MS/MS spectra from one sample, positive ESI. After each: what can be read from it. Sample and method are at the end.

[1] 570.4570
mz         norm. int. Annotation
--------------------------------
57.0702    0.502      C4H9+
69.0700    0.053      C5H9+
71.0855    0.518      C5H11+
73.0648    0.045      C4H9O+
83.0854    0.042      C6H11+
85.1011    0.349      C6H13+
87.0440    0.056      C4H7O2+
89.0596    1.000      C4H9O2+
90.0629    0.025
97.1012    0.058      C7H13+
99.1168    0.062      C7H15+
107.0702   0.028
111.1168   0.044      C8H15+
113.1323   0.049      C8H17+
117.0909   0.053      C6H13O2+
125.0959   0.025
125.1324   0.035
127.1480   0.027
130.0861   0.062
133.0858   0.708      C6H13O3+
134.0891   0.027
177.1120   0.269      C8H17O4+
221.1383   0.057      C10H21O5+
239.1489   0.028
271.2629   0.037
283.1752   0.041      C12H27O7+
315.2892   0.050
327.1998   0.029
371.2270   0.133      C16H35O9+
553.4313   0.256      C29H61O9+
554.4343   0.058
570.4568   0.091      C29H64NO9+ precursor
What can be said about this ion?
The ion is C29H64NO9+. Observed at 428 s.

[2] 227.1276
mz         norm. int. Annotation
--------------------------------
55.0545    0.055      C4H7+
67.0543    0.092      C5H7+
69.0700    0.040      C5H9+
79.0542    0.032      C6H7+
81.0699    0.070      C6H9+
83.0855    0.104      C6H11+
93.0699    0.052      C7H9+
95.0855    0.102      C7H11+
97.1012    0.206      C7H13+
100.1121   0.036
107.0855   0.093      C8H11+
109.1012   0.149      C8H13+
116.9517   0.049
117.9596   0.032
118.9672   0.031
119.9752   0.068
121.1010   0.032
123.0804   0.047      C8H11O+
125.0961   0.310
127.1117   0.034      C8H15O+
133.1013   0.034      C10H13+
134.9623   0.041
135.0804   0.036      C9H11O+
141.9834   0.031
142.9913   0.051
151.1118   0.049      C10H15O+
161.9695   0.028
163.9648   0.154
171.1013   0.033      C9H15O3+
175.1479   0.057
186.9809   0.115
189.1121   0.212      C9H17O4+
191.1431   0.029
193.1588   0.034
209.1522   0.054
227.1276   1.000      C12H19O4+ precursor
Annotation?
The ion is C12H19O4+. May be an in-source fragment. Observed at 419 s.

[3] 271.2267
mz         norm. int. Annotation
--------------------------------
55.0545    0.179      C4H7+
57.0701    0.262      C4H9+
67.0543    0.250      C5H7+
69.0699    0.631      C5H9+
71.0493    0.145      C4H7O+
71.0855    0.162      C5H11+
81.0699    0.699      C6H9+
83.0855    0.681      C6H11+
85.0648    0.104      C5H9O+
85.1012    0.094      C6H13+
93.0699    0.201      C7H9+
95.0854    1.000      C7H11+
97.1011    0.561      C7H13+
107.0854   0.177      C8H11+
109.1012   0.669      C8H13+
111.1167   0.351      C8H15+
119.0854   0.212      C9H11+
121.1011   0.269
123.1167   0.345      C9H15+
125.1323   0.124      C9H17+
133.1012   0.353      C10H13+
135.1168   0.344      C10H15+
137.0961   0.157      C9H13O+
137.1323   0.188      C10H17+
147.1167   0.246      C11H15+
149.1321   0.093      C11H17+
151.1114   0.143
151.1479   0.156      C11H19+
161.1323   0.212
165.1271   0.105
175.1484   0.108
193.1955   0.112
207.2112   0.144      C15H27+
217.1949   0.790      C16H25+
235.2054   0.629      C16H27O+
271.2274   0.558      C16H31O3+ precursor
What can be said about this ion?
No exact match. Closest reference: 8-hydroxy-8-(3-octyloxiran-2-yl)octanoic acid, CCCCCCCCC1OC1C(O)CCCCCCC(=O)O ([M+H-H2O]+ 297.2424), shifted by -26.0157 (-C2H2). Ion formula C16H31O3+. The link is tentative. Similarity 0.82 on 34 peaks. Observed at 385 s.

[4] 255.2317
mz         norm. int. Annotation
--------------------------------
55.0545    0.324      C4H7+
57.0701    1.000      C4H9+
67.0543    0.273      C5H7+
69.0699    0.802      C5H9+
71.0856    0.707      C5H11+
79.0543    0.148      C6H7+
81.0698    0.701      C6H9+
83.0854    0.868      C6H11+
85.1011    0.416      C6H13+
93.0698    0.328      C7H9+
95.0855    0.699      C7H11+
97.0648    0.455      C6H9O+
97.1011    0.686      C7H13+
99.0801    0.214      C6H11O+
107.0855   0.459      C8H11+
109.1011   0.458      C8H13+
111.0803   0.316      C7H11O+
111.1164   0.198      C8H15+
115.0753   0.132      C6H11O2+
121.1011   0.647
123.1168   0.251      C9H15+
125.0960   0.360
135.1166   0.641      C10H15+
137.1326   0.141      C10H17+
139.1117   0.311      C9H15O+
149.1325   0.464
153.1272   0.237      C10H17O+
163.1478   0.249
167.1428   0.141      C11H19O+
177.1634   0.165      C13H21+
195.1379   0.155
219.2106   0.704      C16H27+
237.1484   0.161
237.1850   0.310
237.2206   0.371      C16H29O+
255.2301   0.184      C16H31O2+ precursor
Which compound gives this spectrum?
The ion is C16H31O2+. Observed at 374 s.

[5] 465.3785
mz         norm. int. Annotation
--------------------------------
55.0546    0.021
57.0702    0.560      C4H9+
69.0699    0.066      C5H9+
71.0856    0.577      C5H11+
73.0648    0.036
81.0699    0.028
83.0855    0.037
85.1012    0.374      C6H13+
87.0440    0.023
89.0597    1.000
90.0631    0.024
95.0855    0.031
97.1012    0.042      C7H13+
99.1169    0.055      C7H15+
107.0703   0.038
107.0857   0.020
109.1012   0.029
111.1168   0.042      C8H15+
113.1323   0.040
117.0909   0.021
125.1324   0.021
127.1480   0.027
130.0863   0.071
133.0859   0.614
134.0892   0.020
177.1121   0.183
195.1227   0.028
239.1488   0.037
283.1750   0.170      C12H27O7+
465.3788   0.037      C25H53O7+ precursor
Annotation?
Likely formula C25H52O7 ([M+H]+, ion C25H53O7+). Observed at 434 s.
Possible structures for C25H52O7 [M+H]+ (probability): CCCCCCCCCCCCCOCCOCCOCCOCCOCCOCCO 0.30 | CC(C)CCCCCCCCCCOCCOCCOCCOCCOCCOCCO 0.12 | none of these 0.58

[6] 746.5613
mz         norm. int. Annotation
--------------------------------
57.0702    0.390      C4H9+
69.0700    0.046      C5H9+
71.0856    0.412      C5H11+
73.0648    0.082      C4H9O+
83.0855    0.034
85.1012    0.273      C6H13+
87.0440    0.125      C4H7O2+
89.0597    1.000      C4H9O2+
90.0629    0.020
97.1012    0.039
99.1168    0.051      C7H15+
107.0703   0.020
111.1168   0.033
113.1324   0.046      C8H17+
117.0910   0.097      C6H13O2+
125.1324   0.021
127.1480   0.024
130.0862   0.048
131.0703   0.042      C6H11O3+
133.0859   0.677      C6H13O3+
134.0892   0.023
161.1172   0.030
175.0964   0.029
177.1121   0.244      C8H17O4+
183.2110   0.024
221.1382   0.059      C10H21O5+
227.1272   0.024
271.2628   0.036
283.1748   0.027
315.2892   0.041      C19H39O3+
547.3319   0.024
729.5365   0.057      C37H77O13+
746.5602   0.079      C37H80NO13+ precursor
What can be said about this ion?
Likely formula C37H76O13 ([M+NH4]+, ion C37H80NO13+). Likely class: Organooxygen compounds. Observed at 435 s.
Possible structures for C37H76O13 [M+NH4]+ (probability): CCCCCCCCCCCCCOCCOCCOCCOCCOCCOCCOCCOCCOCCOCCOCCOCCO 0.30 | CC(C)CCCCCCCCCCOCCOCCOCCOCCOCCOCCOCCOCCOCCOCCOCCOCCO 0.06 | none of these 0.64

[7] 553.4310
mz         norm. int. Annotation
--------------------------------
57.0702    0.455      C4H9+
69.0700    0.064      C5H9+
71.0856    0.512      C5H11+
73.0648    0.054      C4H9O+
81.0699    0.022
83.0854    0.040      C6H11+
85.1011    0.339      C6H13+
87.0440    0.069      C4H7O2+
89.0596    1.000      C4H9O2+
90.0629    0.021
97.1012    0.048      C7H13+
99.1168    0.054      C7H15+
107.0703   0.031
109.1012   0.026
111.1168   0.041      C8H15+
113.1324   0.047      C8H17+
117.0909   0.056      C6H13O2+
125.0961   0.021
125.1323   0.023
130.0862   0.079
131.0703   0.025
133.0859   0.645      C6H13O3+
134.0894   0.025
177.1121   0.190      C8H17O4+
221.1379   0.029
327.2013   0.020
371.2272   0.043      C16H35O9+
Identity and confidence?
Likely formula C29H60O9 ([M+H]+, ion C29H61O9+). Observed at 432 s.
Possible structures for C29H60O9 [M+H]+ (probability): CCCCCCCCCCCCCOCCOCCOCCOCCOCCOCCOCCOCCO 0.27 | CCCCCCC(C)CCCCCOCCOCCOCCOCCOCCOCCOCCOCCO (in silico) 0.03 | none of these 0.70

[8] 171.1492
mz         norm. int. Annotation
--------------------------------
55.0545    0.021
69.0699    0.016
72.0444    0.268      C3H6NO+
83.0855    0.069      C6H11+
84.0444    0.034      C4H6NO+
88.9526    0.011
89.0709    0.525      C3H9N2O+
90.0741    0.014
93.0698    0.014
107.0855   0.021      C8H11+
109.1010   0.014
111.0803   0.013
125.0964   0.014
130.0499   0.065
130.1589   0.031
130.9665   0.013
135.1168   0.014
148.0184   0.022
148.9770   0.049
153.0909   0.025
153.1271   0.011
171.1491   1.000      C9H19N2O+ precursor
What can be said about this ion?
Likely formula C9H18N2O ([M+H]+, ion C9H19N2O+). Observed at 379 s.
Possible structures for C9H18N2O [M+H]+ (probability): 3-Cyclohexyl-1,1-dimethylurea, CN(C)C(=O)NC1CCCCC1 0.14 | none of these 0.86

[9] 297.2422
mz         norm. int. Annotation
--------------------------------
55.0181    0.117      C3H3O+
55.0545    0.160      C4H7+
57.0702    0.263      C4H9+
67.0543    0.402      C5H7+
69.0699    0.501      C5H9+
71.0856    0.192      C5H11+
79.0542    0.201      C6H7+
81.0699    0.721      C6H9+
83.0855    0.570      C6H11+
93.0698    0.475      C7H9+
95.0854    0.821      C7H11+
97.0648    0.117      C6H9O+
97.1011    0.305      C7H13+
107.0491   0.095      C7H7O+
107.0855   0.536      C8H11+
109.1011   0.445      C8H13+
111.0803   0.106      C7H11O+
121.1011   0.953
123.1167   0.200      C9H15+
135.1167   0.726      C10H15+
137.1323   0.219      C10H17+
149.1324   0.312      C11H17+
151.1481   0.166      C11H19+
153.0909   0.120      C9H13O2+
153.1272   0.155      C10H17O+
163.1481   0.138      C12H19+
167.1430   0.356      C11H19O+
183.1380   0.308      C11H19O2+
233.2262   1.000      C17H29+
234.2295   0.111
243.2106   0.304      C18H27+
251.2365   0.167      C17H31O+
256.2632   0.305
261.2211   0.381      C18H29O+
279.2316   0.580      C18H31O2+
297.2441   0.105      C18H33O3+ precursor
Annotation?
The ion is C18H33O3+. Observed at 428 s.

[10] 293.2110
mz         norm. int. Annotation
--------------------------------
67.0543    0.025      C5H7+
69.0699    0.021      C5H9+
71.0491    0.015      C4H7O+
71.0855    0.054      C5H11+
81.0699    0.040      C6H9+
93.0699    0.027      C7H9+
95.0491    0.054      C6H7O+
95.0855    0.045      C7H11+
97.0646    0.015      C6H9O+
99.0440    0.019      C5H7O2+
99.0805    0.051      C6H11O+
107.0855   0.028      C8H11+
109.0649   0.015      C7H9O+
109.1012   0.030      C8H13+
119.0855   0.022      C9H11+
121.1012   0.023
123.0803   0.028      C8H11O+
125.0957   0.016
131.0858   0.017      C10H11+
133.1012   0.023      C10H13+
135.0804   0.016      C9H11O+
135.1167   0.015      C10H15+
137.0962   0.017      C9H13O+
145.1012   0.017      C11H13+
149.0961   0.033      C10H13O+
151.1116   0.201      C10H15O+
159.1166   0.024      C12H15+
163.1116   0.028      C11H15O+
165.1272   0.036      C11H17O+
177.1273   0.037      C12H17O+
195.1376   0.016      C12H19O2+
223.1320   0.019      C13H19O3+
257.1901   0.016      C18H25O+
275.1642   0.019
275.2004   0.071      C18H27O2+
293.2109   1.000      C18H29O3+ precursor
What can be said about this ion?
The ion is C18H29O3+. Observed at 377 s.

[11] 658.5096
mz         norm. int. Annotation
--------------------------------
57.0702    0.467      C4H9+
69.0700    0.068      C5H9+
71.0856    0.470      C5H11+
73.0648    0.058      C4H9O+
81.0699    0.027
83.0855    0.052      C6H11+
85.1012    0.324      C6H13+
87.0440    0.081      C4H7O2+
89.0597    1.000      C4H9O2+
95.0855    0.035
97.1012    0.054      C7H13+
99.1168    0.054      C7H15+
107.0703   0.026
107.0854   0.034
109.1012   0.031
111.1168   0.049      C8H15+
113.1324   0.045      C8H17+
117.0909   0.085      C6H13O2+
125.0960   0.029
125.1324   0.029
127.1481   0.027
130.0863   0.063
131.0702   0.035
133.0859   0.706      C6H13O3+
175.0964   0.025
177.1121   0.251      C8H17O4+
221.1380   0.059      C10H21O5+
227.1264   0.025
271.2631   0.035
283.1753   0.031
315.2890   0.050      C19H39O3+
452.3250   0.025
459.2798   0.055      C20H43O11+
641.4852   0.131      C33H69O11+
642.4875   0.029
658.5100   0.106      C33H72NO11+ precursor
What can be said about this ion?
The ion is C33H72NO11+. Likely class: Organooxygen compounds. Observed at 426 s.

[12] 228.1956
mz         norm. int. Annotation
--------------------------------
55.0546    0.189      C4H7+
67.0543    0.325      C5H7+
69.0699    0.239      C5H9+
71.0492    0.200      C4H7O+
81.0699    0.459      C6H9+
83.0855    0.515      C6H11+
93.0699    0.201      C7H9+
95.0855    0.982      C7H11+
97.0649    0.125      C6H9O+
97.1012    0.396      C7H13+
107.0856   0.166      C8H11+
109.1012   1.000      C8H13+
111.0804   0.176      C7H11O+
116.9516   0.216
117.9594   0.144
119.0854   0.207      C9H11+
119.9752   0.361
123.0803   0.192      C8H11O+
125.0961   0.156
127.1117   0.142      C8H15O+
133.1012   0.274      C10H13+
134.9623   0.227
137.0961   0.141
141.9834   0.134
142.9912   0.232
147.1167   0.160      C11H15+
149.1325   0.126      C11H17+
151.1117   0.180      C10H15O+
151.1480   0.156      C11H19+
163.9647   0.790
175.1481   0.766      C13H19+
186.9809   0.449
193.1587   0.452      C13H21O+
209.1521   0.170
211.1693   0.192      C13H23O2+
228.1964   0.273      C13H26NO2+ precursor
Which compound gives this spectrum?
The ion is C13H26NO2+. Observed at 398 s.

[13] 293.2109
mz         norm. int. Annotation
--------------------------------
57.0702    0.112      C4H9+
67.0544    0.111      C5H7+
69.0699    0.094      C5H9+
71.0856    0.226      C5H11+
81.0699    0.196      C6H9+
83.0856    0.090      C6H11+
93.0699    0.140      C7H9+
95.0492    0.222      C6H7O+
95.0855    0.187      C7H11+
97.0648    0.104      C6H9O+
99.0440    0.119      C5H7O2+
99.0805    0.292      C6H11O+
105.0701   0.090      C8H9+
107.0856   0.164      C8H11+
109.0648   0.109      C7H9O+
109.1012   0.133      C8H13+
119.0857   0.106      C9H11+
121.1013   0.121
123.0804   0.160      C8H11O+
125.0963   0.138
131.0856   0.086      C10H11+
133.1010   0.118      C10H13+
135.0804   0.092      C9H11O+
135.1167   0.098      C10H15+
137.0966   0.088      C9H13O+
147.1172   0.101      C11H15+
149.0961   0.183      C10H13O+
151.1118   0.335      C10H15O+
159.1165   0.099      C12H15+
163.1119   0.111      C11H15O+
177.1275   0.094      C12H17O+
179.1426   0.098      C12H19O+
257.1890   0.099      C18H25O+
275.1644   0.103
275.2000   0.343      C18H27O2+
293.2105   1.000      C18H29O3+ precursor
What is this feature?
The ion is C18H29O3+. Observed at 388 s.

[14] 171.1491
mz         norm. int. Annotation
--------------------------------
55.0545    0.023      C4H7+
69.0699    0.017
72.0444    0.257      C3H6NO+
83.0855    0.076      C6H11+
84.0443    0.041      C4H6NO+
89.0709    0.535      C3H9N2O+
90.0743    0.012
97.1012    0.011
107.0856   0.017
109.1010   0.012
111.0806   0.015
125.0960   0.013
130.0499   0.081
130.0864   0.011
130.1590   0.050
148.9769   0.027
153.0909   0.017
171.1491   1.000      C9H19N2O+ precursor
Which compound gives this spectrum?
Likely formula C9H18N2O ([M+H]+, ion C9H19N2O+). Observed at 421 s.
Possible structures for C9H18N2O [M+H]+ (probability): 3-Cyclohexyl-1,1-dimethylurea, CN(C)C(=O)NC1CCCCC1 0.14 | none of these 0.86

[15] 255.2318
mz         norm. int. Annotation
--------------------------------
55.0545    0.140      C4H7+
57.0702    0.304      C4H9+
67.0543    0.166      C5H7+
69.0699    0.438      C5H9+
71.0492    0.122      C4H7O+
71.0856    0.245      C5H11+
81.0699    0.293      C6H9+
83.0855    0.353      C6H11+
85.1012    0.127      C6H13+
93.0700    0.141      C7H9+
95.0856    0.290      C7H11+
97.0648    1.000      C6H9O+
97.1011    0.209      C7H13+
99.0442    0.108      C5H7O2+
107.0855   0.187      C8H11+
109.1013   0.244      C8H13+
111.0804   0.111      C7H11O+
113.0597   0.710      C6H9O2+
121.1012   0.240
123.1169   0.129      C9H15+
125.0597   0.647
125.0959   0.108
135.1169   0.233      C10H15+
137.0960   0.095      C9H13O+
139.1115   0.100      C9H15O+
149.1325   0.172
163.1484   0.099
177.1631   0.095      C13H21+
195.1384   0.094
201.1638   0.137
209.1899   0.310      C14H25O+
214.2161   0.185
219.1745   0.141
219.2106   0.216      C16H27+
237.1848   0.760
237.2201   0.105
Annotation?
The ion is C16H31O2+. Observed at 385 s.

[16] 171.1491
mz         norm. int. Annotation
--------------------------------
55.0545    0.023      C4H7+
69.0701    0.012
72.0444    0.255      C3H6NO+
83.0855    0.066      C6H11+
84.0444    0.048      C4H6NO+
89.0709    0.540      C3H9N2O+
90.0743    0.012
107.0855   0.016
109.1011   0.016
111.0804   0.011
125.0962   0.016
130.0499   0.090
130.0864   0.014
130.1590   0.051
135.1166   0.011
148.9770   0.020
153.0910   0.023
171.1491   1.000      C9H19N2O+ precursor
Which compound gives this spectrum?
Likely formula C9H18N2O ([M+H]+, ion C9H19N2O+). Observed at 432 s.
Possible structures for C9H18N2O [M+H]+ (probability): 3-Cyclohexyl-1,1-dimethylurea, CN(C)C(=O)NC1CCCCC1 0.14 | none of these 0.86

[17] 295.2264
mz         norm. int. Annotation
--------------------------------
55.0545    0.064      C4H7+
57.0701    0.048      C4H9+
67.0543    0.144      C5H7+
69.0699    0.092      C5H9+
71.0855    0.383      C5H11+
79.0542    0.120      C6H7+
81.0699    0.281      C6H9+
83.0491    0.052      C5H7O+
83.0855    0.093      C6H11+
91.0541    0.082      C7H7+
93.0698    0.305      C7H9+
95.0855    0.225      C7H11+
97.0648    0.053      C6H9O+
97.1011    0.062      C7H13+
99.0804    0.418      C6H11O+
105.0335   0.108      C7H5O+
105.0698   0.085      C8H9+
107.0855   0.222      C8H11+
109.1011   0.104      C8H13+
119.0855   0.101      C9H11+
121.1011   0.268
125.0961   0.049
133.1011   0.104      C10H13+
135.1167   0.367      C10H15+
137.0961   0.062      C9H13O+
147.1166   0.069      C11H15+
149.1324   0.124      C11H17+
151.1117   0.129      C10H15O+
161.1323   0.124      C12H17+
163.1116   0.068      C11H15O+
179.1429   1.000      C12H19O+
180.1463   0.072
259.2056   0.083      C18H27O+
277.2159   0.543      C18H29O2+
278.2189   0.060
295.2268   0.115      C18H31O3+ precursor
What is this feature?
Likely formula C18H30O3 ([M+H]+, ion C18H31O3+). Observed at 400 s.

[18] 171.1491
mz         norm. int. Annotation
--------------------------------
55.0545    0.025      C4H7+
69.0699    0.014
71.0493    0.012
72.0444    0.261      C3H6NO+
83.0854    0.066      C6H11+
84.0443    0.032      C4H6NO+
89.0709    0.523      C3H9N2O+
90.0744    0.013
93.0699    0.013
107.0854   0.019
109.1009   0.012
111.0803   0.015
125.0961   0.015
130.0498   0.063
130.1589   0.033
130.9660   0.012
135.1169   0.012
148.0182   0.016
148.9770   0.036
153.0907   0.021
153.1271   0.011
171.1490   1.000      C9H19N2O+ precursor
What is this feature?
Likely formula C9H18N2O ([M+H]+, ion C9H19N2O+). Observed at 390 s.
Possible structures for C9H18N2O [M+H]+ (probability): 3-Cyclohexyl-1,1-dimethylurea, CN(C)C(=O)NC1CCCCC1 0.14 | none of these 0.86

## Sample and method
Source given for the study: built environment
Acquired on: Q Exactive
Material: cloth surface swab
Surface location: couch
Setting: office building
Method: C18 positive ESI Q Exactive Plus
Extract: 50% ethanol
Study: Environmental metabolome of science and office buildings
